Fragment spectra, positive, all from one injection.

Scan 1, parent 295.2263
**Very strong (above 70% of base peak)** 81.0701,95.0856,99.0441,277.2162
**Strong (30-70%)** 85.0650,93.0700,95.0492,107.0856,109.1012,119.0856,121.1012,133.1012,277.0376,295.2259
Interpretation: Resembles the [M+H]+ spectrum of 1-methyl-4-(6-methylhept-5-en-2-yl)-2,3-dioxabicyclo[2.2.2]oct-5-ene (CC(C)=CCCC(C)C12C=CC(C)(CC1)OO2, m/z 237.1849); the precursor differs by +C3H6O. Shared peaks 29, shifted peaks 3. Likely C18H30O3, observed as [M+H]+. Treat the relationship as a lead only. tR 518 s.
Annotated peaks: 81.0701 C6H9+; 85.0650 C5H9O+; 93.0700 C7H9+; 95.0492 C6H7O+; 95.0856 C7H11+; 107.0856 C8H11+; 109.1012 C8H13+; 119.0856 C9H11+; 121.1012 C9H13+; 133.1012 C10H13+; 277.2162 C18H29O2+; 295.2259 C18H31O3+ (precursor)

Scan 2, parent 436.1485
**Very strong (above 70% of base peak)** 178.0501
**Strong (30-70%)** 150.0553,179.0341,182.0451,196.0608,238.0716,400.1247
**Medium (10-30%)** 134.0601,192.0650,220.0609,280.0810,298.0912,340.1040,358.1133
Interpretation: Ion C17H26NO12+, likely [M+H]+ of C17H25NO12; structure open. tR 414 s.
Ranked candidates for C17H25NO12 [M+H]+: CC(=O)NC1C(O)CC(O)(C(=O)O)OC1C(OC(C)=O)C(COC(C)=O)OC(C)=O 46%; CC(=O)NC1C(OC(C)=O)CC(O)(C(=O)O)OC1C(OC(C)=O)C(O)COC(C)=O 22%; CC(=O)NC1C(OC(C)=O)CC(O)(C(=O)O)OC1C(O)C(COC(C)=O)OC(C)=O 6%; not listed 26%
Annotated peaks: 134.0601 C8H8NO+; 150.0553 C8H8NO2+; 178.0501 C9H8NO3+; 179.0341 C9H7O4+; 182.0451 C8H8NO4+; 192.0650 C10H10NO3+; 196.0608 C9H10NO4+; 220.0609 C11H10NO4+; 238.0716 C11H12NO5+; 298.0912 C13H16NO7+; 340.1040 C15H18NO8+; 358.1133 C15H20NO9+; 400.1247 C17H22NO10+

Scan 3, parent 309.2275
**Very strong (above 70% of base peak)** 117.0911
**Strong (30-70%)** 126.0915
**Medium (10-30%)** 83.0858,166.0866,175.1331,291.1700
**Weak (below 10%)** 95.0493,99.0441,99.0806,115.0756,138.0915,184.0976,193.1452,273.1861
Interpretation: Ion C15H33O6+, likely [M+H]+ of C15H32O6; structure open. tR 456 s.
Ranked candidates for C15H32O6 [M+H]+: OCCCOCCCOCCCOCCCOCCCO 10%; PPG (5), CC(O)COC(C)COC(C)COC(C)COC(C)CO 5%; not listed 85%
Annotated peaks: 83.0858 C6H11+; 99.0806 C6H11O+; 115.0756 C6H11O2+; 117.0911 C6H13O2+; 175.1331 C9H19O3+; 193.1452 C9H21O4+

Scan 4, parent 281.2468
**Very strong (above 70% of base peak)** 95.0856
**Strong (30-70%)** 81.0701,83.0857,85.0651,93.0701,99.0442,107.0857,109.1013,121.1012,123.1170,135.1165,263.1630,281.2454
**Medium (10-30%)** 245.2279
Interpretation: The ion is C18H33O2+. Class: Fatty Acyls. tR 493 s.
Annotated peaks: 81.0701 C6H9+; 83.0857 C6H11+; 85.0651 C5H9O+; 93.0701 C7H9+; 95.0856 C7H11+; 99.0442 C5H7O2+; 107.0857 C8H11+; 109.1013 C8H13+; 121.1012 C9H13+; 123.1170 C9H15+; 135.1165 C10H15+; 245.2279 C18H29+; 281.2454 C18H33O2+ (precursor)

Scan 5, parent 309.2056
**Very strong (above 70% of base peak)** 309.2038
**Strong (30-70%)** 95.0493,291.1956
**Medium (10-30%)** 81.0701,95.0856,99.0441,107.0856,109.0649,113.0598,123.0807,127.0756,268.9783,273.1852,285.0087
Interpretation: The ion is C18H29O4+. tR 492 s.
Annotated peaks: 81.0701 C6H9+; 95.0493 C6H7O+; 95.0856 C7H11+; 99.0441 C5H7O2+; 107.0856 C8H11+; 109.0649 C7H9O+; 113.0598 C6H9O2+; 123.0807 C8H11O+; 127.0756 C7H11O2+; 273.1852 C18H25O2+; 291.1956 C18H27O3+; 309.2038 C18H29O4+ (precursor)

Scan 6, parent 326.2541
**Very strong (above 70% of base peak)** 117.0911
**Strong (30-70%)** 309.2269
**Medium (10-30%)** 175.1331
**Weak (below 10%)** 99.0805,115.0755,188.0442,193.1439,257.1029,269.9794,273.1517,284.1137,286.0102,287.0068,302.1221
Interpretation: Ion C15H36NO6+, likely [M+NH4]+ of C15H32O6; structure open. Class: Organooxygen compounds. tR 463 s.
Ranked candidates for C15H32O6 [M+NH4]+: OCCCOCCCOCCCOCCCOCCCO 30%; PPG (5), CC(O)COC(C)COC(C)COC(C)COC(C)CO 9%; not listed 61%
Annotated peaks: 99.0805 C6H11O+; 115.0755 C6H11O2+; 117.0911 C6H13O2+; 175.1331 C9H19O3+; 193.1439 C9H21O4+; 309.2269 C15H33O6+

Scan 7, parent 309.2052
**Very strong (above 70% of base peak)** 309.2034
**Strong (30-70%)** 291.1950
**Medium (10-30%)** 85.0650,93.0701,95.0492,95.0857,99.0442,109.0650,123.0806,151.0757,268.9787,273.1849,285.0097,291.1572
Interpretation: The ion is C18H29O4+. tR 497 s.
Annotated peaks: 85.0650 C5H9O+; 93.0701 C7H9+; 95.0492 C6H7O+; 95.0857 C7H11+; 99.0442 C5H7O2+; 109.0650 C7H9O+; 123.0806 C8H11O+; 151.0757 C9H11O2+; 273.1849 C18H25O2+; 291.1950 C18H27O3+; 309.2034 C18H29O4+ (precursor)

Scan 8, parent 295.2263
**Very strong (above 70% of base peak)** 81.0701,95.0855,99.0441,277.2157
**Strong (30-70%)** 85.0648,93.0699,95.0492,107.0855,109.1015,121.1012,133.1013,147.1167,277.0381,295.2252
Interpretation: The ion is C18H31O3+. tR 512 s.
Annotated peaks: 81.0701 C6H9+; 85.0648 C5H9O+; 93.0699 C7H9+; 95.0492 C6H7O+; 95.0855 C7H11+; 99.0441 C5H7O2+; 107.0855 C8H11+; 109.1015 C8H13+; 121.1012 C9H13+; 133.1013 C10H13+; 147.1167 C11H15+; 277.2157 C18H29O2+; 295.2252 C18H31O3+ (precursor)

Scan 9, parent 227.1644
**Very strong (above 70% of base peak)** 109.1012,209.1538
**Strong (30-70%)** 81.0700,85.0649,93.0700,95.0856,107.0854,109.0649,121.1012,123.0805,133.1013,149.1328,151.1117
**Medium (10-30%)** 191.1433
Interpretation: The ion is C13H23O3+. tR 504 s.
Annotated peaks: 81.0700 C6H9+; 85.0649 C5H9O+; 93.0700 C7H9+; 95.0856 C7H11+; 107.0854 C8H11+; 109.0649 C7H9O+; 109.1012 C8H13+; 121.1012 C9H13+; 123.0805 C8H11O+; 133.1013 C10H13+; 149.1328 C11H17+; 151.1117 C10H15O+; 191.1433 C13H19O+; 209.1538 C13H21O2+

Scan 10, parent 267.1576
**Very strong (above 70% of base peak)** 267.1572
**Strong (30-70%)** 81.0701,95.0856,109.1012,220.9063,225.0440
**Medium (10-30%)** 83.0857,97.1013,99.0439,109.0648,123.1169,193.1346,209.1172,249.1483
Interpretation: The ion is C15H23O4+. tR 477 s.
Annotated peaks: 81.0701 C6H9+; 83.0857 C6H11+; 95.0856 C7H11+; 97.1013 C7H13+; 99.0439 C5H7O2+; 109.0648 C7H9O+; 109.1012 C8H13+; 123.1169 C9H15+; 209.1172 C12H17O3+; 249.1483 C15H21O3+; 267.1572 C15H23O4+ (precursor)

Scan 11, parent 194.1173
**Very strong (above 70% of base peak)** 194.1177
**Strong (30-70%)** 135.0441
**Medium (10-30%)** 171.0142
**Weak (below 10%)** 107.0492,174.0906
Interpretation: The ion is C11H16NO2+. tR 449 s.
Annotated peaks: 107.0492 C7H7O+; 135.0441 C8H7O2+; 194.1177 C11H16NO2+ (precursor)

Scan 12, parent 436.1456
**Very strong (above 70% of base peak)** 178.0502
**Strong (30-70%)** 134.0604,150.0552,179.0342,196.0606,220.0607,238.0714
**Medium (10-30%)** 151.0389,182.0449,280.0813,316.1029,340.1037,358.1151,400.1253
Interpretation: Ion C17H26NO12+, likely [M+H]+ of C17H25NO12; structure open. tR 416 s.
Ranked candidates for C17H25NO12 [M+H]+: CC(=O)NC1C(O)CC(O)(C(=O)O)OC1C(OC(C)=O)C(COC(C)=O)OC(C)=O 46%; CC(=O)NC1C(OC(C)=O)CC(O)(C(=O)O)OC1C(OC(C)=O)C(O)COC(C)=O 22%; CC(=O)NC1C(OC(C)=O)CC(O)(C(=O)O)OC1C(O)C(COC(C)=O)OC(C)=O 6%; not listed 26%
Annotated peaks: 134.0604 C8H8NO+; 150.0552 C8H8NO2+; 151.0389 C8H7O3+; 178.0502 C9H8NO3+; 179.0342 C9H7O4+; 182.0449 C8H8NO4+; 196.0606 C9H10NO4+; 220.0607 C11H10NO4+; 238.0714 C11H12NO5+; 316.1029 C13H18NO8+; 340.1037 C15H18NO8+; 358.1151 C15H20NO9+; 400.1253 C17H22NO10+

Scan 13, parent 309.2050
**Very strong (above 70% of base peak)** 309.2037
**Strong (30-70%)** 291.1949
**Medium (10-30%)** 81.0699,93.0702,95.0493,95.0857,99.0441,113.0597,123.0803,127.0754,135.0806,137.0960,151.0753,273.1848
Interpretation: The ion is C18H29O4+. tR 523 s.
Annotated peaks: 81.0699 C6H9+; 93.0702 C7H9+; 95.0493 C6H7O+; 95.0857 C7H11+; 99.0441 C5H7O2+; 113.0597 C6H9O2+; 123.0803 C8H11O+; 127.0754 C7H11O2+; 135.0806 C9H11O+; 137.0960 C9H13O+; 151.0753 C9H11O2+; 273.1848 C18H25O2+; 291.1949 C18H27O3+; 309.2037 C18H29O4+ (precursor)

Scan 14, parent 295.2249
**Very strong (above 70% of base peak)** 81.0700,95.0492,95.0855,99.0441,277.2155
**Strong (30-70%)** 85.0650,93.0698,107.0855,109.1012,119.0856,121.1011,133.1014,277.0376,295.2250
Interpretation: The ion is C18H31O3+. tR 506 s.
Annotated peaks: 81.0700 C6H9+; 85.0650 C5H9O+; 93.0698 C7H9+; 95.0492 C6H7O+; 95.0855 C7H11+; 99.0441 C5H7O2+; 107.0855 C8H11+; 109.1012 C8H13+; 119.0856 C9H11+; 121.1011 C9H13+; 133.1014 C10H13+; 277.2155 C18H29O2+; 295.2250 C18H31O3+ (precursor)

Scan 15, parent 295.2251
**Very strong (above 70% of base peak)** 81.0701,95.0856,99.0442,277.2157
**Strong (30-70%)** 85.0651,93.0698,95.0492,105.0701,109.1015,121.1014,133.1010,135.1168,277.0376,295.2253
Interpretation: The ion is C18H31O3+. tR 490 s.
Annotated peaks: 81.0701 C6H9+; 85.0651 C5H9O+; 93.0698 C7H9+; 95.0492 C6H7O+; 95.0856 C7H11+; 99.0442 C5H7O2+; 105.0701 C8H9+; 109.1015 C8H13+; 121.1014 C9H13+; 133.1010 C10H13+; 135.1168 C10H15+; 277.2157 C18H29O2+; 295.2253 C18H31O3+ (precursor)

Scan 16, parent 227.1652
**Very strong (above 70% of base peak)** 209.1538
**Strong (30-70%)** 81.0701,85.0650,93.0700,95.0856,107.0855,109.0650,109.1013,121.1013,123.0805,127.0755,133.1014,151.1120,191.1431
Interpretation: The ion is C13H23O3+. tR 488 s.
Annotated peaks: 81.0701 C6H9+; 85.0650 C5H9O+; 93.0700 C7H9+; 95.0856 C7H11+; 107.0855 C8H11+; 109.0650 C7H9O+; 109.1013 C8H13+; 121.1013 C9H13+; 123.0805 C8H11O+; 127.0755 C7H11O2+; 133.1014 C10H13+; 151.1120 C10H15O+; 191.1431 C13H19O+; 209.1538 C13H21O2+

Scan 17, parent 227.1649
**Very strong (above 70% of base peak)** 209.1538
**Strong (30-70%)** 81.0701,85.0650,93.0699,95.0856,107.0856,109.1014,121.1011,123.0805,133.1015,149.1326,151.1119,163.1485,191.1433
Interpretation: The ion is C13H23O3+. tR 498 s.
Annotated peaks: 81.0701 C6H9+; 85.0650 C5H9O+; 93.0699 C7H9+; 95.0856 C7H11+; 107.0856 C8H11+; 109.1014 C8H13+; 121.1011 C9H13+; 123.0805 C8H11O+; 133.1015 C10H13+; 149.1326 C11H17+; 151.1119 C10H15O+; 163.1485 C12H19+; 191.1433 C13H19O+; 209.1538 C13H21O2+

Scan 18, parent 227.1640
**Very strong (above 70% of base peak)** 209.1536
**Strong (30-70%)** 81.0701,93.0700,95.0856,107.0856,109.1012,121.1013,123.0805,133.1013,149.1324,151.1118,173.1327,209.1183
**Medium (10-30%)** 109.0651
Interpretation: The ion is C13H23O3+. tR 481 s.
Annotated peaks: 81.0701 C6H9+; 93.0700 C7H9+; 95.0856 C7H11+; 107.0856 C8H11+; 109.0651 C7H9O+; 109.1012 C8H13+; 121.1013 C9H13+; 123.0805 C8H11O+; 133.1013 C10H13+; 149.1324 C11H17+; 151.1118 C10H15O+; 173.1327 C13H17+; 209.1536 C13H21O2+

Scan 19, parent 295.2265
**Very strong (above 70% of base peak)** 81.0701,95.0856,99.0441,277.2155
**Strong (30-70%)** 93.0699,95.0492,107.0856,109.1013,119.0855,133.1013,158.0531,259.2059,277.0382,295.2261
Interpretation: The ion is C18H31O3+. tR 524 s.
Annotated peaks: 81.0701 C6H9+; 93.0699 C7H9+; 95.0492 C6H7O+; 95.0856 C7H11+; 99.0441 C5H7O2+; 107.0856 C8H11+; 109.1013 C8H13+; 119.0855 C9H11+; 133.1013 C10H13+; 259.2059 C18H27O+; 277.2155 C18H29O2+; 295.2261 C18H31O3+ (precursor)

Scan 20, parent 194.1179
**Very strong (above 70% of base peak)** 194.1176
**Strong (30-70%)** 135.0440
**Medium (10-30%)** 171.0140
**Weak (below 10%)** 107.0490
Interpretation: The ion is C11H16NO2+. tR 462 s.
Annotated peaks: 107.0490 C7H7O+; 135.0440 C8H7O2+; 194.1176 C11H16NO2+ (precursor)

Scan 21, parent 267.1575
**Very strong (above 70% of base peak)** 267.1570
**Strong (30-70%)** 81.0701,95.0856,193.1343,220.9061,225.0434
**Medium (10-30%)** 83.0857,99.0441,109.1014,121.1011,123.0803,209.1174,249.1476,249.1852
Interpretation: The ion is C15H23O4+. tR 500 s.
Annotated peaks: 81.0701 C6H9+; 83.0857 C6H11+; 95.0856 C7H11+; 99.0441 C5H7O2+; 109.1014 C8H13+; 121.1011 C9H13+; 123.0803 C8H11O+; 209.1174 C12H17O3+; 249.1476 C15H21O3+; 267.1570 C15H23O4+ (precursor)

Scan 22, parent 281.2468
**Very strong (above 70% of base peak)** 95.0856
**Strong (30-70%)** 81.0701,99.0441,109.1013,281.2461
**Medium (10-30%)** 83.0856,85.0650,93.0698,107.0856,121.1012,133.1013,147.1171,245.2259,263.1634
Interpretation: The ion is C18H33O2+. Class: Fatty Acyls. tR 513 s.
Annotated peaks: 81.0701 C6H9+; 83.0856 C6H11+; 85.0650 C5H9O+; 93.0698 C7H9+; 95.0856 C7H11+; 99.0441 C5H7O2+; 107.0856 C8H11+; 109.1013 C8H13+; 121.1012 C9H13+; 133.1013 C10H13+; 147.1171 C11H15+; 245.2259 C18H29+; 281.2461 C18H33O2+ (precursor)

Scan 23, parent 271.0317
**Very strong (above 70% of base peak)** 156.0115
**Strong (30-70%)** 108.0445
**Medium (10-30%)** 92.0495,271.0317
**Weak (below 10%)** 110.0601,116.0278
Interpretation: sulfamethizole, C9H10N4O2S2, [M+H]+, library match (level 2). SMILES Cc1nnc(NS(=O)(=O)c2ccc(N)cc2)s1. (Benzene and substituted derivatives). tR 453 s.
Annotated peaks: 92.0495 C6H6N+ from *c1ccc(N)cc1; 108.0445 C6H6NO+; 110.0601 C6H8NO+; 116.0278 C3H6N3S+; 156.0115 C6H6NO2S+ from *S(=O)(=O)c1ccc(N)cc1; 271.0317 C9H11N4O2S2+ (precursor)

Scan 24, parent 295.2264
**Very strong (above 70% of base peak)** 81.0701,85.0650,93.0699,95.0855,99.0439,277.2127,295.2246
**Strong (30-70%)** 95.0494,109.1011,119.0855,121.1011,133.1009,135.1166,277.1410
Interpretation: The ion is C18H31O3+. tR 466 s.
Annotated peaks: 81.0701 C6H9+; 85.0650 C5H9O+; 93.0699 C7H9+; 95.0494 C6H7O+; 95.0855 C7H11+; 99.0439 C5H7O2+; 109.1011 C8H13+; 119.0855 C9H11+; 121.1011 C9H13+; 133.1009 C10H13+; 135.1166 C10H15+; 295.2246 C18H31O3+ (precursor)

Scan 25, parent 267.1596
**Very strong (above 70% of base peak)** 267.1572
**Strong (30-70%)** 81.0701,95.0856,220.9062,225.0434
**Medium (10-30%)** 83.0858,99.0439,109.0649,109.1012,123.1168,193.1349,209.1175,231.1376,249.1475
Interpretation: The ion is C15H23O4+. tR 469 s.
Annotated peaks: 81.0701 C6H9+; 83.0858 C6H11+; 95.0856 C7H11+; 99.0439 C5H7O2+; 109.0649 C7H9O+; 109.1012 C8H13+; 123.1168 C9H15+; 209.1175 C12H17O3+; 231.1376 C15H19O2+; 249.1475 C15H21O3+; 267.1572 C15H23O4+ (precursor)

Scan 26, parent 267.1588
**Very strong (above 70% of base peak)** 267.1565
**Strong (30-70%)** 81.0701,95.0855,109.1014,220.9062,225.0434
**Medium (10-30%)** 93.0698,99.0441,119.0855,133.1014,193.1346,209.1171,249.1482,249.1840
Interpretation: The ion is C15H23O4+. tR 509 s.
Annotated peaks: 81.0701 C6H9+; 93.0698 C7H9+; 95.0855 C7H11+; 99.0441 C5H7O2+; 109.1014 C8H13+; 119.0855 C9H11+; 133.1014 C10H13+; 209.1171 C12H17O3+; 249.1482 C15H21O3+; 267.1565 C15H23O4+ (precursor)

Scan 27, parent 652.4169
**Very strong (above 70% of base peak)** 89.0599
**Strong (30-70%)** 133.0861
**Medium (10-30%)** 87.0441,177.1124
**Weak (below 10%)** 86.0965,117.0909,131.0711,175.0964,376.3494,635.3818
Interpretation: C28H58O15, [M+NH4]+: HO-PEG14-OH or an isomer (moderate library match). OCCOCCOCCOCCOCCOCCOCCOCCOCCOCCOCCOCCOCCOCCO. tR 416 s.
Annotated peaks: 87.0441 C4H7O2+; 89.0599 C4H9O2+; 117.0909 C6H13O2+; 131.0711 C6H11O3+; 133.0861 C6H13O3+; 175.0964 C8H15O4+; 177.1124 C8H17O4+

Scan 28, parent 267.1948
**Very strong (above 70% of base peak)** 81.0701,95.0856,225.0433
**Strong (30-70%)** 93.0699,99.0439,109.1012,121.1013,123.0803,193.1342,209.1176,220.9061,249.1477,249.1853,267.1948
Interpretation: The ion is C16H27O3+. tR 506 s.
Annotated peaks: 81.0701 C6H9+; 93.0699 C7H9+; 95.0856 C7H11+; 99.0439 C5H7O2+; 109.1012 C8H13+; 121.1013 C9H13+; 123.0803 C8H11O+; 209.1176 C12H17O3+; 249.1853 C16H25O2+; 267.1948 C16H27O3+ (precursor)

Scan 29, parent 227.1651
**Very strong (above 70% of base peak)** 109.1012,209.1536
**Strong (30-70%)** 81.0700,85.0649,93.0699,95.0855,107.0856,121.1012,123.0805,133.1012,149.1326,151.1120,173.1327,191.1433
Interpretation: The ion is C13H23O3+. tR 475 s.
Annotated peaks: 81.0700 C6H9+; 85.0649 C5H9O+; 93.0699 C7H9+; 95.0855 C7H11+; 107.0856 C8H11+; 109.1012 C8H13+; 121.1012 C9H13+; 123.0805 C8H11O+; 133.1012 C10H13+; 149.1326 C11H17+; 151.1120 C10H15O+; 173.1327 C13H17+; 191.1433 C13H19O+; 209.1536 C13H21O2+

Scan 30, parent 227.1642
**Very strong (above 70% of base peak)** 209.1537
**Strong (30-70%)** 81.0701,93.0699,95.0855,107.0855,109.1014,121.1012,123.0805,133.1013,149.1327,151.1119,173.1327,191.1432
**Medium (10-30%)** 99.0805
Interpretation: The ion is C13H23O3+. tR 515 s.
Annotated peaks: 81.0701 C6H9+; 93.0699 C7H9+; 95.0855 C7H11+; 99.0805 C6H11O+; 107.0855 C8H11+; 109.1014 C8H13+; 121.1012 C9H13+; 123.0805 C8H11O+; 133.1013 C10H13+; 149.1327 C11H17+; 151.1119 C10H15O+; 173.1327 C13H17+; 191.1432 C13H19O+; 209.1537 C13H21O2+

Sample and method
Sample: a blank or control run
